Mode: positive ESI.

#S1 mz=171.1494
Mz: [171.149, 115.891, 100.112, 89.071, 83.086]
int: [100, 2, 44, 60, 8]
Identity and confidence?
Ion C9H19N2O+, likely [M+H]+ of C9H18N2O; structure open. RT = 7.6 min.
Possible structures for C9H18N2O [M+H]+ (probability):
- 1-Cyclohexyl-3-ethylurea, CCNC(=O)NC1CCCCC1 0.24
- 2-amino-N-cyclohexylpropanamide, CC(N)C(=O)NC1CCCCC1 0.07
- other 0.69
Peak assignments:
- 171.149: precursor
- 100.112: C6H14N+ (loss of C3H5NO)
- 89.071: C3H9N2O+ (loss of C6H10)
- 83.086: C6H11+ (loss of C3H8N2O)

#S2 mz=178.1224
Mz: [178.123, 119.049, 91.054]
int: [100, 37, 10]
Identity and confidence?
Composition C11H16NO+; not identified further. RT = 7.6 min.
Peak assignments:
- 178.123: precursor
- 119.049: C8H7O+ (loss of C3H9N)
- 91.054: C7H7+ (loss of C4H9NO)

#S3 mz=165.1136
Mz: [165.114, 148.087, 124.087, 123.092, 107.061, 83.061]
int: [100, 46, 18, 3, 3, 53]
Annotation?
Composition C8H13N4+; not identified further. RT = 7.6 min.
Peak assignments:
- 165.114: precursor
- 148.087: C8H10N3+ (loss of NH3)
- 124.087: C6H10N3+ (loss of C2H3N)
- 123.092: C7H11N2+ (loss of CH2N2)
- 107.061: C6H7N2+ (loss of C2H6N2)
- 83.061: C4H7N2+ (loss of C4H6N2)

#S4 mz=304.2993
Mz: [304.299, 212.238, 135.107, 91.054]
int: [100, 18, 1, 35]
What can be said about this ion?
Composition C21H38N+; not identified further. RT = 7.7 min.
Peak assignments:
- 304.299: precursor
- 212.238: C14H30N+ (loss of C7H8)
- 91.054: C7H7+

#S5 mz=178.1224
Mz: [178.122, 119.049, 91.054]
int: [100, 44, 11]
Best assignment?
Composition C11H16NO+; not identified further. RT = 7.7 min.
Peak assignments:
- 178.122: precursor
- 119.049: C8H7O+ (loss of C3H9N)
- 91.054: C7H7+ (loss of C4H9NO)

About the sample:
Acquired on: Q-Exactive
Method: Q-Exactive LC-MS/MS
Run type: blank
Data set: DOM Scripps Pier - 02162016
Keywords: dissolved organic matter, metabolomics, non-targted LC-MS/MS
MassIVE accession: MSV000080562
